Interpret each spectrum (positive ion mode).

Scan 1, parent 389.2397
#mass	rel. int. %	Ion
56.0503	1
69.0707	8	C5H9+
70.0660	5	C4H8N+
72.0816	3
75.0561	2
84.0451	2
84.0815	5	C5H10N+
86.0971	100	C5H12N+
87.1004	1
120.0811	1
129.1025	3
143.1180	12	C7H15N2O+
171.1130	10	C8H15N2O2+
201.1237	1
219.1342	7	C9H19N2O4+
239.1754	2
258.1444	1
276.1556	2
284.1975	4
Interpretation: Likely formula C17H32N4O6 ([M+H]+, ion C17H33N4O6+). CE 27.5.

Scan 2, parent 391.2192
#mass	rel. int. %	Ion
56.0504	19	C3H6N+
56.9656	3
58.0661	11	C3H8N+
60.0454	7	C2H6NO+
61.0114	4
70.0660	18	C4H8N+
71.0864	3
72.0816	16	C4H10N+
74.0609	77	C3H8NO+
84.0451	21	C4H6NO+
84.0815	17	C5H10N+
86.0608	5	C4H8NO+
86.0971	90	C5H12N+
87.0560	3
88.0402	3
101.0715	28	C4H9N2O+
102.0555	5	C4H8NO2+
118.0688	6
126.0919	4
126.1280	3
129.1026	8	C6H13N2O+
132.1023	4
142.1228	14	C8H16NO+
143.1178	10	C7H15N2O+
147.0767	4	C5H11N2O3+
149.0236	33	C8H5O3+
159.0764	12	C6H11N2O3+
177.0873	50	C6H13N2O4+
187.0720	4
187.1444	100	C9H19N2O2+
215.1395	38	C10H19N2O3+
272.1603	6	C12H22N3O4+
288.1196	4	C11H18N3O6+
312.1564	3
316.1869	5	C14H26N3O5+ (loss of C2H5NO2)
373.2090	16	C16H29N4O6+ (loss of H2O)
Interpretation: Likely formula C16H30N4O7 ([M+H]+, ion C16H31N4O7+). Likely class: Polypeptides. CE 27.5.

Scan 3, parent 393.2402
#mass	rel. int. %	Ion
55.0551	6	C4H7+
57.0344	4	C3H5O+
57.0708	34	C4H9+
67.0551	14	C5H7+
69.0708	9	C5H9+
71.0864	24	C5H11+
79.0548	3
81.0706	20	C6H9+
83.0863	13	C6H11+
85.1019	14	C6H13+
91.0548	4
93.0705	4
95.0498	2
95.0862	28	C7H11+
97.1017	7	C7H13+
98.9847	73	H4O4P+
105.0706	6	C8H9+
107.0860	3
109.1017	14	C8H13+
111.1170	2
116.9953	1
117.0701	2
119.0858	5	C9H11+
121.1014	2
123.1172	5	C9H15+
131.0858	2
133.1014	3
137.1328	2
143.0856	2
145.1013	3
155.0105	100	C3H8O5P+
157.1011	3
159.1170	2
171.1174	2
221.2267	2
239.2374	7	C16H31O+
Interpretation: Composition C19H38O6P+; not identified further. Likely class: Glycerophospholipids. CE 27.5.
Chance of each structure for C19H37O6P [M+H]+: CPA(16:0/0:0), CCCCCCCCCCCCCCCC(=O)OCC1COP(=O)(O)O1 (30%); other (70%)

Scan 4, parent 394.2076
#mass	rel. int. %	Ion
53.0394	4	C4H5+
55.0187	5	C3H3O+
55.0552	9	C4H7+
57.0343	5	C3H5O+
61.0293	6	C2H5O2+
62.9906	5
67.0550	4	C5H7+
69.0343	35	C4H5O+
69.0707	47	C5H9+
70.0660	6
73.0290	5	C3H5O2+
79.0548	3
81.0342	21	C5H5O+
85.0291	100	C4H5O2+
86.0970	4
87.0084	50	C3H3O3+
95.0133	4	C5H3O2+
97.0290	36	C5H5O2+
99.0447	11	C5H7O2+
105.0188	78	C3H5O4+
107.0166	17
108.0448	3
109.0289	21	C6H5O2+
111.1171	5	C8H15+
113.0425	8
127.0393	67	C6H7O3+
129.0369	3
135.0112	7
145.0497	36	C6H9O4+
159.0288	12	C6H7O5+
189.0387	4	C7H9O6+
201.1014	3
213.0393	3
231.0502	22
249.0612	8	C9H13O8+
251.1754	3
Interpretation: Likely formula C17H28O9 ([M+NH4]+, ion C17H32NO9+). CE 27.5.
Chance of each structure for C17H28O9 [M+NH4]+: C=CCCCCCCOC1OC(COC(=O)CC(=O)O)C(O)C(O)C1O (in silico) (14%); other (86%)

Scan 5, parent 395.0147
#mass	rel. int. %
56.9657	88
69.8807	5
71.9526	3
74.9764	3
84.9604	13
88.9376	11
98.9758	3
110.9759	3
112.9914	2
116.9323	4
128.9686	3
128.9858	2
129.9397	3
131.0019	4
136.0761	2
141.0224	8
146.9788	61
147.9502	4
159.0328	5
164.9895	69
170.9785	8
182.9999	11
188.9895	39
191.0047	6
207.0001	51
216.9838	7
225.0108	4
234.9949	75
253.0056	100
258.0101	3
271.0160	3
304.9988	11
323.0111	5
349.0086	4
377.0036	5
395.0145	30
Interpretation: No annotation. CE 27.5.

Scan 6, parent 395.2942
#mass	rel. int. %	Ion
55.0550	12	C4H7+
67.0551	21	C5H7+
69.0707	90	C5H9+
73.0656	14	C4H9O+
79.0549	15	C6H7+
81.0706	52	C6H9+
91.0548	14	C7H7+
93.0703	13	C7H9+
95.0860	12	C7H11+
97.0654	19	C6H9O+
105.0705	19	C8H9+
107.0862	19	C8H11+
113.0424	20
115.0757	8	C6H11O2+
119.0859	17	C9H11+
121.1014	13	C9H13+
131.0857	17	C10H11+
133.1013	12	C10H13+
143.0856	16	C11H11+
145.1013	21	C11H13+
147.1170	12	C11H15+
155.0853	16	C12H11+
157.1017	27	C12H13+
159.1172	18	C12H15+
171.1175	11	C13H15+
183.1173	12	C14H15+
195.1173	9	C15H15+
197.1336	8	C15H17+
209.1329	11	C16H17+
211.1488	8	C16H19+
213.1635	9	C16H21+
251.1793	100	C19H23+
269.1884	11
281.2268	20	C21H29+
377.2827	17
395.2951	65	C27H39O2+ (precursor)
Interpretation: Composition C27H39O2+; not identified further. CE 27.5.

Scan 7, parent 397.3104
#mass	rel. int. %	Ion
58.9959	13
61.0117	14
67.0550	12	C5H7+
71.0864	16	C5H11+
73.0113	11
79.0550	21	C6H7+
81.0706	100	C6H9+
84.0451	29
91.0547	16	C7H7+
93.0704	19	C7H9+
95.0862	15	C7H11+
104.9833	51
105.0704	31	C8H9+
107.0859	17	C8H11+
115.0581	21
119.0860	18	C9H11+
131.0857	19	C10H11+
133.1015	20	C10H13+
143.0858	22	C11H11+
145.1014	49	C11H13+
147.1170	24	C11H15+
157.1017	17	C12H13+
159.1172	12	C12H15+
169.1014	14	C13H13+
170.0817	24
171.1164	14	C13H15+
185.1325	14	C14H17+
195.1171	26	C15H15+
199.1487	21	C15H19+
209.1334	13	C16H17+
210.1402	37	C16H18+•
241.1951	27	C18H25+
251.1799	71	C19H23+
269.1903	88	C19H25O+
379.3002	15	C27H39O+ (loss of H2O)
397.3115	32	C27H41O2+ (precursor)
Interpretation: Composition C27H41O2+; not identified further. Likely class: Steroids and steroid derivatives. CE 27.5.

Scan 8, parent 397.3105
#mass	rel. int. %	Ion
55.0552	7	C4H7+
67.0552	9	C5H7+
69.0708	32	C5H9+
69.9540	10
79.0552	9	C6H7+
81.0706	22	C6H9+
91.0547	14	C7H7+
93.0705	12	C7H9+
95.0862	12	C7H11+
97.0654	5	C6H9O+
105.0705	20	C8H9+
107.0860	10	C8H11+
109.1015	12	C8H13+
113.0431	11
119.0859	100	C9H11+
121.1015	7	C9H13+
125.0964	6	C8H13O+
131.0857	7	C10H11+
133.1015	11	C10H13+
135.1168	8	C10H15+
143.0854	12	C11H11+
145.1012	12	C11H13+
147.1171	20	C11H15+
157.1016	12	C12H13+
159.1172	19	C12H15+
161.1330	12	C12H17+
171.1173	11	C13H15+
173.1325	5	C13H17+
175.1484	5	C13H19+
181.1228	5	C11H17O2+
213.1629	5
215.1798	18	C16H23+
253.1956	50	C19H25+
283.2415	8	C21H31+
379.2996	12	C27H39O+ (loss of H2O)
397.3105	41	C27H41O2+ (precursor)
Interpretation: Composition C27H41O2+; not identified further. CE 27.5.
Chance of each structure: diosgenin, CC1CCC2(OC1)OC1CC3C4CC=C5CC(O)CCC5(C)C4CCC3(C)C1C2C as [M+H-H2O]+ (16%); CC1CCC2(OC1)OC1CC3C4CC=C5CC=CCC5(C)C4CCC3(C)C1C2C as [M+H]+ (in silico) (3%); Pseudodiosgenin, CC1=C(CCC(C)CO)OC2CC3C4CC=C5CC(O)CCC5(C)C4CCC3(C)C12 as [M+H-H2O]+ (3%); other (78%)

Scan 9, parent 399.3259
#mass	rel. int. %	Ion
67.0551	21	C5H7+
69.0708	37	C5H9+
71.0864	19	C5H11+
79.0549	19	C6H7+
81.0707	53	C6H9+
91.0547	24	C7H7+
93.0705	43	C7H9+
95.0862	37	C7H11+
105.0705	35	C8H9+
107.0860	25	C8H11+
109.1017	27	C8H13+
119.0859	26	C9H11+
121.0652	30	C8H9O+
131.0859	29	C10H11+
133.1014	22	C10H13+
139.0755	34	C8H11O2+
143.0857	26	C11H11+
145.1015	42	C11H13+
147.1170	41	C11H15+
155.0857	21	C12H11+
157.1013	40	C12H13+
159.1171	33	C12H15+
171.1172	22	C13H15+
183.1171	19	C14H15+
185.1325	21	C14H17+
197.1319	17	C15H17+
209.1326	19	C16H17+
211.1483	18	C16H19+
237.1642	19
251.1795	19
253.1953	67	C19H25+
269.1896	22	C19H25O+
271.2059	67	C19H27O+
363.3046	33	C27H39+ (loss of 2 H2O)
381.3157	82	C27H41O+ (loss of H2O)
399.3260	100	C27H43O2+ (precursor)
Interpretation: Composition C27H43O2+; not identified further. Likely class: Steroids and steroid derivatives. CE 27.5.

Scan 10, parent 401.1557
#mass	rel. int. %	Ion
56.0502	1
65.0393	1
69.0343	1
70.0660	3
84.0451	23	C4H6NO+
85.0291	4
92.0501	4	C6H6N+
97.0289	2
110.0605	100	C6H8NO+
126.0555	1
130.0501	12	C5H8NO3+
158.0604	1
176.0707	4	C10H10NO2+
221.0931	2
222.0761	3
239.1028	21	C11H15N2O4+
Interpretation: Likely formula C17H24N2O9 ([M+H]+, ion C17H25N2O9+). CE 27.5.
Chance of each structure for C17H24N2O9 [M+H]+: NC(CCC(=O)Nc1ccccc1OC1OC(CO)C(O)C(O)C1O)C(=O)O (in silico) (12%); NC(CCC(=O)Nc1ccc(OC2OC(CO)C(O)C(O)C2O)cc1)C(=O)O (in silico) (3%); other (85%)

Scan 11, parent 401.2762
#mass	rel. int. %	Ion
55.0551	7	C4H7+
69.0344	5	C4H5O+
69.0708	2
70.0660	5	C4H8N+
72.0816	100	C4H10N+
79.0550	2
84.0816	5	C5H10N+
85.0291	6	C4H5O2+
86.0972	31	C5H12N+
95.0134	7	C5H3O2+
95.0498	2
107.0496	5	C7H7O+
125.0600	7	C7H9O2+
129.1024	4
132.1026	2
143.1181	18	C7H15N2O+
153.0547	9	C8H9O3+
159.0806	2
167.0706	12	C9H11O3+
171.1130	25	C8H15N2O2+
197.0452	3
199.1809	6	C11H23N2O+
208.0526	2
215.0551	9
217.0861	5	C13H13O3+
225.1601	4	C12H21N2O2+
227.1761	2
231.1705	17	C11H23N2O3+
247.0984	3
269.0815	3
270.1815	6	C13H24N3O3+
315.0864	11
330.1101	10
343.1189	3
351.1241	3
383.1499	8
Interpretation: Likely formula C19H36N4O5 ([M+H]+, ion C19H37N4O5+). CE 27.5.
Chance of each structure for C19H36N4O5 [M+H]+: CC(C)CC(NC(=O)C(NC(=O)C(C)NC(=O)C(N)C(C)C)C(C)C)C(=O)O (in silico) (14%); CCC(C)C(NC(=O)C(NC(=O)C(C)NC(=O)C(N)C(C)C)C(C)C)C(=O)O (11%); other (75%)

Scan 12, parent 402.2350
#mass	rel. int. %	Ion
55.0551	6	C4H7+
69.0707	9	C5H9+
70.0660	10	C4H8N+
72.0816	79	C4H10N+
84.0452	4	C4H6NO+
84.0815	8	C5H10N+
86.0971	100	C5H12N+
87.0559	16	C3H7N2O+
98.0242	3
110.0719	5	C5H8N3+
127.0505	4
127.0871	4
129.1024	7	C6H13N2O+
133.0609	5	C4H9N2O3+
136.0759	9	C8H10NO+
141.1022	9	C7H13N2O+
157.0972	5	C7H13N2O2+
166.0868	4
169.0973	4	C8H13N2O2+
172.0719	3
175.1080	6	C7H15N2O3+
183.1128	10	C9H15N2O2+
186.1239	9	C8H16N3O2+
193.0980	3
200.1402	5	C9H18N3O2+
211.1075	5	C10H15N2O3+
214.1183	9	C9H16N3O3+
228.1346	35	C10H18N3O3+
229.1183	4	C10H17N2O4+
246.1447	6	C10H20N3O4+
271.1401	5	C11H19N4O4+
272.1242	8	C11H18N3O5+
282.1819	4
304.1411	8	C14H18N5O3+ (loss of C3H14O3)
327.2032	4
402.2404	4
Interpretation: Likely formula C17H31N5O6 ([M+H]+, ion C17H32N5O6+). CE 27.5.

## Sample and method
Source given for the study: Allium macrostemon
Instrument: Q Exactive
Study: Reference metabolome of Allium macrostemon, several tissues, redundant spectra removed
